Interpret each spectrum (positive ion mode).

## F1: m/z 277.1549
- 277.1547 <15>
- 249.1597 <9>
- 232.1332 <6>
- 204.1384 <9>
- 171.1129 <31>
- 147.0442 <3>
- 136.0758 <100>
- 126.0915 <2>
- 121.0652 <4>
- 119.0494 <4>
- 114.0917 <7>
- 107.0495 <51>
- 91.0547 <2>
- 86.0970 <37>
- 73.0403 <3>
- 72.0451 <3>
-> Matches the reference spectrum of Cyclo(Tyr-Leu). Formula C15H20N2O3, ion [M+H]+, structure C1(Cc2ccc(O)cc2)NC(=O)C(CC(C)C)NC1=O. Regioisomers cannot be ruled out by MS2. RT = 1.6 min.
Peaks:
  m/z 72.0451 C3H6NO+
  m/z 73.0403 C2H5N2O+
  m/z 86.0970 C5H12N+
  m/z 91.0547 C7H7+
  m/z 107.0495 C7H7O+
  m/z 114.0917 C6H12NO+
  m/z 119.0494 C8H7O+
  m/z 121.0652 C8H9O+
  m/z 126.0915 C7H12NO+
  m/z 136.0758 C8H10NO+
  m/z 147.0442 C9H7O2+
  m/z 171.1129 C8H15N2O2+
  m/z 204.1384 C13H18NO+ loss of C2H3NO2
  m/z 232.1332 C14H18NO2+ loss of CH3NO
  m/z 249.1597 C14H21N2O2+ loss of CO
  m/z 277.1547 precursor

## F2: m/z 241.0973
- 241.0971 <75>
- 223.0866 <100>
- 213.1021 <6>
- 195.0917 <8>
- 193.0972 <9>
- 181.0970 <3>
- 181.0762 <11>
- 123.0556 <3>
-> Ion formula C14H13N2O2+; adduct and structure open. RT = 1.7 min.
Peaks:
  m/z 181.0762 C12H9N2+ loss of C2H4O2
  m/z 195.0917 C13H11N2+ loss of CH2O2
  m/z 213.1021 C13H13N2O+ loss of CO
  m/z 223.0866 C14H11N2O+ loss of H2O
  m/z 241.0971 precursor

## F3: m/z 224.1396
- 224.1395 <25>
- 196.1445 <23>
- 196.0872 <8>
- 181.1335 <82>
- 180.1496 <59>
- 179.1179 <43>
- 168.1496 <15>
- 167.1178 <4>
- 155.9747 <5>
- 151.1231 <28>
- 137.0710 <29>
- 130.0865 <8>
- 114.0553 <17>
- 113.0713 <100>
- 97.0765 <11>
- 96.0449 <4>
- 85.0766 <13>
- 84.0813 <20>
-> Ion formula C11H18N3O2+; adduct and structure open. RT = 1.7 min.
Peaks:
  m/z 84.0813 C5H10N+
  m/z 85.0766 C4H9N2+
  m/z 96.0449 C5H6NO+
  m/z 97.0765 C5H9N2+
  m/z 113.0713 C5H9N2O+
  m/z 114.0553 C5H8NO2+
  m/z 130.0865 C6H12NO2+ loss of C5H6N2
  m/z 137.0710 C7H9N2O+ loss of C4H9NO
  m/z 151.1231 C9H15N2+ loss of C2H3NO2
  m/z 167.1178 C9H15N2O+ loss of C2H3NO
  m/z 168.1496 C9H18N3+ loss of C2O2
  m/z 179.1179 C10H15N2O+ loss of CH3NO
  m/z 180.1496 C10H18N3+ loss of CO2
  m/z 181.1335 C10H17N2O+ loss of HNCO
  m/z 196.1445 C10H18N3O+ loss of CO
  m/z 224.1395 precursor

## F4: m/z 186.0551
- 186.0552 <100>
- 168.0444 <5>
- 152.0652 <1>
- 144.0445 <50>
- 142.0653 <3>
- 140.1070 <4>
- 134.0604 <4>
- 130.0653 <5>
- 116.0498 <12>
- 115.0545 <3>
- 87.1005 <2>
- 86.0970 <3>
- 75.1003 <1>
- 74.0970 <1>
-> Ion formula C11H8NO2+; adduct and structure open. RT = 1.7 min.
Peaks:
  m/z 115.0545 C9H7+ loss of C2HNO2
  m/z 116.0498 C8H6N+ loss of C3H2O2
  m/z 130.0653 C9H8N+ loss of C2O2
  m/z 142.0653 C10H8N+ loss of CO2
  m/z 144.0445 C9H6NO+ loss of C2H2O
  m/z 168.0444 C11H6NO+ loss of H2O
  m/z 186.0552 precursor

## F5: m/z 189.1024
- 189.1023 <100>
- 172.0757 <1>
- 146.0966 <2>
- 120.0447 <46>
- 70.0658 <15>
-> C11H13N2O+; most likely C11H12N2O as [M+H]+. No structure assigned. RT = 1.8 min.
Chance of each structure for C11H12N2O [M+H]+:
  1,2,3,9-tetrahydropyrrolo[2,1-b]quinazolin-9-ol, OC1c2ccccc2N=C2CCCN21, p=0.49
  2-propan-2-yl-3H-quinazolin-4-one, CC(C)c1nc2ccccc2c(=O)[nH]1, p=0.06
  not listed, p=0.45
Peaks:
  m/z 70.0658 C4H8N+
  m/z 120.0447 C7H6NO+ loss of C4H7N
  m/z 146.0966 C10H12N+ loss of HNCO
  m/z 189.1023 precursor

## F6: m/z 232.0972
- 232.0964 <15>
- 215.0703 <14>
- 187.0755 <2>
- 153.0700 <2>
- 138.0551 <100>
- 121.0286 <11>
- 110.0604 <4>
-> Ion formula C13H14NO3+; adduct and structure open. RT = 1.8 min.
Peaks:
  m/z 110.0604 C6H8NO+
  m/z 121.0286 C7H5O2+
  m/z 138.0551 C7H8NO2+ loss of C6H6O
  m/z 215.0703 C13H11O3+ loss of NH3
  m/z 232.0964 precursor

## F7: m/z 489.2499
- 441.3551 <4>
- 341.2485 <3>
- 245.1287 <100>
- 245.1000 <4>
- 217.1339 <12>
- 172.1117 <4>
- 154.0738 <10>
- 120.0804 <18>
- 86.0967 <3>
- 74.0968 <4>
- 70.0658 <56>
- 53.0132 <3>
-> Ion formula C28H33N4O4+; adduct and structure open. RT = 1.8 min.
Peaks:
  m/z 70.0658 C4H8N+
  m/z 120.0804 C8H10N+
  m/z 154.0738 C7H10N2O2+•
  m/z 217.1339 C13H17N2O+
  m/z 245.1287 C14H17N2O2+

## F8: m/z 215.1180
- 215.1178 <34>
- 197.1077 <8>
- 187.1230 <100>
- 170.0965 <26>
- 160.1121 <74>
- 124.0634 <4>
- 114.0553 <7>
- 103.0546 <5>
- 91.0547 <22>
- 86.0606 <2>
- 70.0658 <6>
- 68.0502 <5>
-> Ion formula C13H15N2O+; adduct and structure open. RT = 1.8 min.
Peaks:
  m/z 68.0502 C4H6N+
  m/z 70.0658 C4H8N+
  m/z 91.0547 C7H7+
  m/z 103.0546 C8H7+
  m/z 160.1121 C11H14N+ loss of C2HNO
  m/z 170.0965 C12H12N+ loss of CH3NO
  m/z 187.1230 C12H15N2+ loss of CO
  m/z 197.1077 C13H13N2+ loss of H2O
  m/z 215.1178 precursor

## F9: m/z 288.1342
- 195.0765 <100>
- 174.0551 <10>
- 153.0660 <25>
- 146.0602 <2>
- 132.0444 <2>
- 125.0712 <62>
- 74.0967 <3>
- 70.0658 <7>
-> Ion formula C15H18N3O3+; adduct and structure open. RT = 1.8 min.
Peaks:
  m/z 70.0658 C4H8N+
  m/z 125.0712 C6H9N2O+
  m/z 153.0660 C7H9N2O2+
  m/z 174.0551 C10H8NO2+
  m/z 195.0765 C9H11N2O3+ loss of C6H7N

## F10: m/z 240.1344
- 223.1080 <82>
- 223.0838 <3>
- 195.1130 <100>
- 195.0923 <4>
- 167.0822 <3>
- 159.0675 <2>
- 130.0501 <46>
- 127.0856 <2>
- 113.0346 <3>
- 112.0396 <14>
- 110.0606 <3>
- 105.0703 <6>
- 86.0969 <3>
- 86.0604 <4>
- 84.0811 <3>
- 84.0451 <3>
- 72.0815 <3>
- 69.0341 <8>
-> Ion formula probably C11H18N3O3+. RT = 1.8 min.
Peaks:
  m/z 69.0341 C4H5O+
  m/z 105.0703 C8H9+
  m/z 112.0396 C5H6NO2+
  m/z 130.0501 C5H8NO3+
  m/z 195.1130 C10H15N2O2+ loss of CH3NO
  m/z 223.1080 C11H15N2O3+ loss of NH3

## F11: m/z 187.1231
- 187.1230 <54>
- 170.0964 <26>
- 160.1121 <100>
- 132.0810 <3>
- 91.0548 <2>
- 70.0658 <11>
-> Ion formula C12H15N2+; adduct and structure open. RT = 1.8 min.
Peaks:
  m/z 70.0658 C4H8N+
  m/z 160.1121 C11H14N+ loss of HCN
  m/z 170.0964 C12H12N+ loss of NH3
  m/z 187.1230 precursor

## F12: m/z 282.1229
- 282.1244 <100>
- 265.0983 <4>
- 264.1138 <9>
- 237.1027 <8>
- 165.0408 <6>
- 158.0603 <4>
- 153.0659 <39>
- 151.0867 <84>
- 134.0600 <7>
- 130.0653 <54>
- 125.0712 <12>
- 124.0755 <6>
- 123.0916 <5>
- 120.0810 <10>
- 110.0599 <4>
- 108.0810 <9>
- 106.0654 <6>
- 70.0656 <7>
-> C16H16N3O2+; most likely C16H15N3O2 as [M+H]+. No structure assigned. RT = 1.8 min.
Chance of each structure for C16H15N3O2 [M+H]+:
  O=C1NC(=Cc2c[nH]c3ccccc23)C(=O)N2CCCC12, p=0.43
  not listed, p=0.57
Peaks:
  m/z 70.0656 C4H8N+
  m/z 106.0654 C7H8N+
  m/z 108.0810 C7H10N+
  m/z 110.0599 C6H8NO+
  m/z 120.0810 C8H10N+
  m/z 123.0916 C7H11N2+
  m/z 124.0755 C7H10NO+
  m/z 125.0712 C6H9N2O+
  m/z 130.0653 C9H8N+
  m/z 134.0600 C8H8NO+
  m/z 151.0867 C8H11N2O+
  m/z 153.0659 C7H9N2O2+
  m/z 158.0603 C10H8NO+
  m/z 237.1027 C15H13N2O+ loss of CH3NO
  m/z 264.1138 C16H14N3O+ loss of H2O
  m/z 265.0983 C16H13N2O2+ loss of NH3
  m/z 282.1244 precursor

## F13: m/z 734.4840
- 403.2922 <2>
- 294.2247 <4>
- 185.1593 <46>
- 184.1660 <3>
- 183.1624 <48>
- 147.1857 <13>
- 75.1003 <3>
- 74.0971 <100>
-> Not annotated. RT = 1.8 min

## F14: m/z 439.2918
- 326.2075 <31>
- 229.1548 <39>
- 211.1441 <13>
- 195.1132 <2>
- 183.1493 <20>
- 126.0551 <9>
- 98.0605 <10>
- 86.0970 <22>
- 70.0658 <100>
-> C22H39N4O5+; most likely C22H38N4O5 as [M+H]+. No structure assigned. Class: Polypeptides. RT = 1.9 min.
Chance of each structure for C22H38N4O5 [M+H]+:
  CC(C)CC(N)C(=O)N1CCCC1C(=O)N1CCCC1C(=O)NC(CC(C)C)C(=O)O, p=0.04
  CCC(C)C(NC(=O)C1CCCN1C(=O)C1CCCN1C(=O)C(N)CC(C)C)C(=O)O (in silico), p=0.04
  CCC(C)C(N)C(=O)N1CCCC1C(=O)N1CCCC1C(=O)NC(C(=O)O)C(C)CC (in silico), p=0.03
  CCC(C)C(N)C(=O)N1CCCC1C(=O)N1CCCC1C(=O)NC(CC(C)C)C(=O)O (in silico), p=0.03
  not listed, p=0.86
Peaks:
  m/z 70.0658 C4H8N+
  m/z 86.0970 C5H12N+
  m/z 98.0605 C5H8NO+
  m/z 126.0551 C6H8NO2+
  m/z 183.1493 C10H19N2O+
  m/z 211.1441 C11H19N2O2+
  m/z 229.1548 C11H21N2O3+
  m/z 326.2075 C16H28N3O4+

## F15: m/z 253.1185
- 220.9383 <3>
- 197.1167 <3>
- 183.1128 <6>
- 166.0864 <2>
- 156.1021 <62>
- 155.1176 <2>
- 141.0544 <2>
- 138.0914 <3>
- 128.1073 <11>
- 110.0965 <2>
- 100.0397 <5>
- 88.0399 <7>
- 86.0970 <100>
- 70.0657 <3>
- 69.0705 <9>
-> Ion formula C12H17N2O4+; adduct and structure open. Class: Carboxylic acids and derivatives. RT = 1.9 min.
Peaks:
  m/z 69.0705 C5H9+
  m/z 86.0970 C5H12N+
  m/z 88.0399 C3H6NO2+
  m/z 100.0397 C4H6NO2+
  m/z 128.1073 C7H14NO+
  m/z 156.1021 C8H14NO2+ loss of C4H3NO2
  m/z 183.1128 C9H15N2O2+ loss of C3H2O2

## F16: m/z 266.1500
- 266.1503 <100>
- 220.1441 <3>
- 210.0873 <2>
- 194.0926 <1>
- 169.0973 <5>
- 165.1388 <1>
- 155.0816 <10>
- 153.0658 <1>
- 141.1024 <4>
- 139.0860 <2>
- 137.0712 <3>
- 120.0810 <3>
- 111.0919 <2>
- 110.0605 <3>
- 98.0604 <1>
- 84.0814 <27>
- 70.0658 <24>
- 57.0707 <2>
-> Ion formula C13H20N3O3+; adduct and structure open. RT = 1.9 min.
Peaks:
  m/z 57.0707 C4H9+
  m/z 70.0658 C4H8N+
  m/z 84.0814 C5H10N+
  m/z 98.0604 C5H8NO+
  m/z 110.0605 C6H8NO+
  m/z 111.0919 C6H11N2+
  m/z 120.0810 C8H10N+
  m/z 137.0712 C7H9N2O+
  m/z 139.0860 C7H11N2O+
  m/z 141.1024 C7H13N2O+
  m/z 153.0658 C7H9N2O2+
  m/z 155.0816 C7H11N2O2+
  m/z 165.1388 C10H17N2+
  m/z 169.0973 C8H13N2O2+ loss of C5H7NO
  m/z 194.0926 C9H12N3O2+ loss of C4H8O
  m/z 210.0873 C9H12N3O3+ loss of C4H8
  m/z 220.1441 C12H18N3O+ loss of CH2O2
  m/z 266.1503 precursor

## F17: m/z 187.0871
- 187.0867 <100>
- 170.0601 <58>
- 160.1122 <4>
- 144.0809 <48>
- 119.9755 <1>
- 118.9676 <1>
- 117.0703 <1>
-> C11H11N2O+; most likely C11H10N2O as [M+H]+. No structure assigned. RT = 1.9 min.
Chance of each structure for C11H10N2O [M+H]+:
  3,9-dihydro-2H-pyrido[3,4-b]indol-1-ol, OC1=c2[nH]c3ccccc3c2=CCN1, p=0.11
  1,2,4,9-tetrahydropyrido[3,4-b]indol-3-one, O=C1Cc2c([nH]c3ccccc23)CN1, p=0.03
  not listed, p=0.86
Peaks:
  m/z 144.0809 C10H10N+ loss of HNCO
  m/z 170.0601 C11H8NO+ loss of NH3
  m/z 187.0867 precursor

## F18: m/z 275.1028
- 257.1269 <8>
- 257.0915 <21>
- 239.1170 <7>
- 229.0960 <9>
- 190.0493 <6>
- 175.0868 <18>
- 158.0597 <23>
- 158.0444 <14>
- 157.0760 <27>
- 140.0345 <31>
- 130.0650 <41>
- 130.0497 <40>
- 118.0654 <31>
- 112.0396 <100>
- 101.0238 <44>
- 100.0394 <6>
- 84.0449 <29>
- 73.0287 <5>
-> C14H15N2O4+; most likely C14H14N2O4 as [M+H]+. No structure assigned. RT = 2.0 min.
Chance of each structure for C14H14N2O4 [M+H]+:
  O=C(O)CCC(=O)NCC(=O)c1c[nH]c2ccccc12 (in silico), p=0.22
  not listed, p=0.78
Peaks:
  m/z 73.0287 C3H5O2+
  m/z 84.0449 C4H6NO+
  m/z 100.0394 C4H6NO2+
  m/z 101.0238 C4H5O3+
  m/z 112.0396 C5H6NO2+
  m/z 118.0654 C8H8N+
  m/z 130.0497 C5H8NO3+
  m/z 130.0650 C9H8N+
  m/z 140.0345 C6H6NO3+
  m/z 157.0760 C10H9N2+
  m/z 158.0444 C6H8NO4+
  m/z 158.0597 C10H8NO+
  m/z 175.0868 C10H11N2O+
  m/z 190.0493 C10H8NO3+ loss of C4H7NO

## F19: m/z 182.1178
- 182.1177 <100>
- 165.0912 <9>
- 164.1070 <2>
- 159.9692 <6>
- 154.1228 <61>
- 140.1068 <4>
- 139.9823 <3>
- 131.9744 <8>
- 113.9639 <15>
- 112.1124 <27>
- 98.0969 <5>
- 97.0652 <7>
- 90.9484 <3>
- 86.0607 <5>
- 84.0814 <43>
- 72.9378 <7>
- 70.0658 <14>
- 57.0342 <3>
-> Ion formula C10H16NO2+; adduct and structure open. RT = 2.0 min.
Peaks:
  m/z 57.0342 C3H5O+
  m/z 70.0658 C4H8N+
  m/z 84.0814 C5H10N+ loss of C5H6O2
  m/z 86.0607 C4H8NO+ loss of C6H8O
  m/z 97.0652 C6H9O+ loss of C4H7NO
  m/z 98.0969 C6H12N+ loss of C4H4O2
  m/z 112.1124 C7H14N+ loss of C3H2O2
  m/z 140.1068 C8H14NO+ loss of C2H2O
  m/z 154.1228 C9H16NO+ loss of CO
  m/z 165.0912 C10H13O2+ loss of NH3
  m/z 182.1177 precursor

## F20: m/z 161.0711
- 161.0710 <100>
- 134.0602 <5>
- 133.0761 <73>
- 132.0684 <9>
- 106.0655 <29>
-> C9H9N2O+; most likely C9H8N2O as [M+H]+. No structure assigned. RT = 2.0 min.
Chance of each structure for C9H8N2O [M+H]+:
  N-(1H-indol-3-yl)formamide, O=CNc1c[nH]c2ccccc12, p=0.20
  4-(1,3-oxazol-5-yl)aniline, Nc1ccc(-c2cnco2)cc1, p=0.04
  not listed, p=0.76
Peaks:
  m/z 106.0655 C7H8N+ loss of C2HNO
  m/z 132.0684 C8H8N2+•
  m/z 133.0761 C8H9N2+ loss of CO
  m/z 134.0602 C8H8NO+ loss of HCN
  m/z 161.0710 precursor

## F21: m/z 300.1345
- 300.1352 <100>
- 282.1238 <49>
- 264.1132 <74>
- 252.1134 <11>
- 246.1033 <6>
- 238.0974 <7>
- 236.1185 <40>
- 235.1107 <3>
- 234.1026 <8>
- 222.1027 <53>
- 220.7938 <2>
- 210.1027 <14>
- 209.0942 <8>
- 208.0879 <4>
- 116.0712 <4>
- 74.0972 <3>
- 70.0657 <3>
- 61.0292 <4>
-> C16H18N3O3+; most likely C16H17N3O3 as [M+H]+. No structure assigned. RT = 2.0 min.
Peaks:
  m/z 61.0292 C2H5O2+
  m/z 74.0972 C4H12N+
  m/z 116.0712 C5H10NO2+
  m/z 208.0879 C13H10N3+ loss of C3H8O3
  m/z 209.0942 C13H11N3+•
  m/z 210.1027 C13H12N3+ loss of C3H6O3
  m/z 222.1027 C14H12N3+ loss of C2H6O3
  m/z 234.1026 C15H12N3+ loss of CH6O3
  m/z 236.1185 C15H14N3+ loss of CH2O2 + H2O
  m/z 238.0974 C14H12N3O+ loss of C2H6O2
  m/z 246.1033 C16H12N3+ loss of 3 H2O
  m/z 252.1134 C15H14N3O+ loss of CH4O2
  m/z 264.1132 C16H14N3O+ loss of 2 H2O
  m/z 282.1238 C16H16N3O2+ loss of H2O
  m/z 300.1352 precursor

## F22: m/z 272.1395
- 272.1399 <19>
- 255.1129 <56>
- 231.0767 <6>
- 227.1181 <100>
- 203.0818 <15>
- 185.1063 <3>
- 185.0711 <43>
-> Ion formula probably C15H18N3O2+. RT = 2.0 min.
Chance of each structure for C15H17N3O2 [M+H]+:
  O=C(Cc1c[nH]c2ccccc12)NC(=O)C1CCCN1 (in silico), p=0.19
  not listed, p=0.81
Peaks:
  m/z 185.0711 C11H9N2O+ loss of C4H9NO
  m/z 203.0818 C11H11N2O2+ loss of C4H7N
  m/z 227.1181 C14H15N2O+ loss of CH3NO
  m/z 255.1129 C15H15N2O2+ loss of NH3
  m/z 272.1399 precursor

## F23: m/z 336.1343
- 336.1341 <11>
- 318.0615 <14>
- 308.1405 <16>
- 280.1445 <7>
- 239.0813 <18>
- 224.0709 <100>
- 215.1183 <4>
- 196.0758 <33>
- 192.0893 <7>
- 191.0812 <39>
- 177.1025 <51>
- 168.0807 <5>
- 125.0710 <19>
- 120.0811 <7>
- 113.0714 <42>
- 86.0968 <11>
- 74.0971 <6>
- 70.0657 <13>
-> Ion formula C19H18N3O3+; adduct and structure open. RT = 2.1 min.
Peaks:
  m/z 70.0657 C4H8N+
  m/z 113.0714 C5H9N2O+
  m/z 120.0811 C8H10N+
  m/z 125.0710 C6H9N2O+
  m/z 168.0807 C12H10N+
  m/z 177.1025 C10H13N2O+
  m/z 191.0812 C10H11N2O2+
  m/z 196.0758 C13H10NO+
  m/z 215.1183 C13H15N2O+
  m/z 224.0709 C14H10NO2+
  m/z 239.0813 C14H11N2O2+ loss of C5H7NO
  m/z 280.1445 C17H18N3O+ loss of C2O2
  m/z 308.1405 C18H18N3O2+ loss of CO
  m/z 336.1341 precursor

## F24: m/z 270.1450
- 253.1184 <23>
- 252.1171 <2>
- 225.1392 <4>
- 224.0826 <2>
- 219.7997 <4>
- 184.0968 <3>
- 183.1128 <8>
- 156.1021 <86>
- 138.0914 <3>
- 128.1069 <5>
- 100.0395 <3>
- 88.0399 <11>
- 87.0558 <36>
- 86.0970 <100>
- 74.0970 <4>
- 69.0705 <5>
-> Ion formula C12H20N3O4+; adduct and structure open. Class: Carboxylic acids and derivatives. RT = 2.1 min.
Peaks:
  m/z 69.0705 C5H9+
  m/z 86.0970 C5H12N+
  m/z 87.0558 C3H7N2O+
  m/z 88.0399 C3H6NO2+
  m/z 128.1069 C7H14NO+
  m/z 156.1021 C8H14NO2+
  m/z 183.1128 C9H15N2O2+ loss of C3H5NO2
  m/z 253.1184 C12H17N2O4+ loss of NH3

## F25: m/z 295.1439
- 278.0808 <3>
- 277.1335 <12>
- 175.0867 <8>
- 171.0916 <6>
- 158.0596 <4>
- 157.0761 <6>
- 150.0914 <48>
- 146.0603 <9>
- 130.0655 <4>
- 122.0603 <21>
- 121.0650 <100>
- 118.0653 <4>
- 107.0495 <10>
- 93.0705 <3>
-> C18H19N2O2+; most likely C18H18N2O2 as [M+H]+. No structure assigned. RT = 2.1 min.
Chance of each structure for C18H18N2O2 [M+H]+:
  O=C(CNCCc1ccc(O)cc1)c1c[nH]c2ccccc12 (in silico), p=0.22
  not listed, p=0.78
Peaks:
  m/z 107.0495 C7H7O+
  m/z 118.0653 C8H8N+
  m/z 121.0650 C8H9O+
  m/z 122.0603 C7H8NO+
  m/z 146.0603 C9H8NO+
  m/z 150.0914 C9H12NO+
  m/z 157.0761 C10H9N2+
  m/z 171.0916 C11H11N2+
  m/z 175.0867 C10H11N2O+
  m/z 277.1335 C18H17N2O+ loss of H2O

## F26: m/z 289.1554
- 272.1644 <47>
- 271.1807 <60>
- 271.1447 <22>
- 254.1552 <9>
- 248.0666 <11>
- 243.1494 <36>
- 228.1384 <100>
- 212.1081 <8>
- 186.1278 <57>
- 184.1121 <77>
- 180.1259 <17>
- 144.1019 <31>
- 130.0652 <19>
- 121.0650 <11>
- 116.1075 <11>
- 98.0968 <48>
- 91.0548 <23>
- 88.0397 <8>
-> C16H21N2O3+; most likely C16H20N2O3 as [M+H]+. No structure assigned. RT = 2.1 min.
Peaks:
  m/z 88.0397 C3H6NO2+
  m/z 91.0548 C7H7+
  m/z 98.0968 C6H12N+
  m/z 116.1075 C6H14NO+
  m/z 121.0650 C8H9O+
  m/z 130.0652 C9H8N+
  m/z 144.1019 C7H14NO2+
  m/z 180.1259 C10H16N2O+•
  m/z 184.1121 C13H14N+
  m/z 186.1278 C13H16N+
  m/z 212.1081 C14H14NO+ loss of C2H7NO2
  m/z 228.1384 C15H18NO+ loss of CH3NO2
  m/z 243.1494 C15H19N2O+ loss of CH2O2
  m/z 271.1447 C16H19N2O2+ loss of H2O

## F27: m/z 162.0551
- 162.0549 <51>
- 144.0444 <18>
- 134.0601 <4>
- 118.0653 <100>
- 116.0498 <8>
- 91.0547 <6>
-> Putatively Indole-3-carboxylic acid (C9H7NO2, [M+H]+): O=C(O)c1c[nH]c2ccccc12. RT = 2.1 min.
Peaks:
  m/z 91.0547 C7H7+ loss of C2HNO2
  m/z 116.0498 C8H6N+ loss of CH2O2
  m/z 118.0653 C8H8N+ loss of CO2
  m/z 134.0601 C8H8NO+ loss of CO
  m/z 144.0444 C9H6NO+ loss of H2O
  m/z 162.0549 precursor

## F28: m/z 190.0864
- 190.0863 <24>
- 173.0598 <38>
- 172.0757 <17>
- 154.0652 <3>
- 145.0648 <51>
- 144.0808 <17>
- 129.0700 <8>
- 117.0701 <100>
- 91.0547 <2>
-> C11H12NO2+; most likely C11H11NO2 as [M+H]+. No structure assigned. RT = 2.1 min.
Peaks:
  m/z 117.0701 C9H9+ loss of C2H3NO2
  m/z 129.0700 C10H9+ loss of CH3NO2
  m/z 144.0808 C10H10N+ loss of CH2O2
  m/z 145.0648 C10H9O+ loss of CH3NO
  m/z 172.0757 C11H10NO+ loss of H2O
  m/z 173.0598 C11H9O2+ loss of NH3
  m/z 190.0863 precursor

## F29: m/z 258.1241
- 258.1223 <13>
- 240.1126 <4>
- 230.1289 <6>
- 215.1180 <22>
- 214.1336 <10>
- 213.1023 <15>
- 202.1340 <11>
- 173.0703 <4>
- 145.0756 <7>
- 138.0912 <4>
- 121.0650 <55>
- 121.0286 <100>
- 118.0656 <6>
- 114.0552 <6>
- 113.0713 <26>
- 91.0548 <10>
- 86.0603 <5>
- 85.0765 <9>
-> Ion formula probably C14H16N3O2+. Another ion of the same compound would help confirm this. RT = 2.1 min.
Peaks:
  m/z 85.0765 C4H9N2+
  m/z 86.0603 C4H8NO+
  m/z 91.0548 C7H7+
  m/z 113.0713 C5H9N2O+
  m/z 114.0552 C5H8NO2+
  m/z 118.0656 C8H8N+
  m/z 121.0286 C7H5O2+
  m/z 121.0650 C8H9O+
  m/z 138.0912 C8H12NO+
  m/z 145.0756 C9H9N2+
  m/z 202.1340 C12H16N3+ loss of C2O2
  m/z 213.1023 C13H13N2O+ loss of CH3NO
  m/z 214.1336 C13H16N3+ loss of CO2
  m/z 215.1180 C13H15N2O+ loss of HNCO
  m/z 230.1289 C13H16N3O+ loss of CO
  m/z 240.1126 C14H14N3O+ loss of H2O
  m/z 258.1223 precursor

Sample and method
Organism: Bacillus subtilis
Treatment: untreated control
Data set: ChemProp2-Xenobiotic Metabolism
Tags: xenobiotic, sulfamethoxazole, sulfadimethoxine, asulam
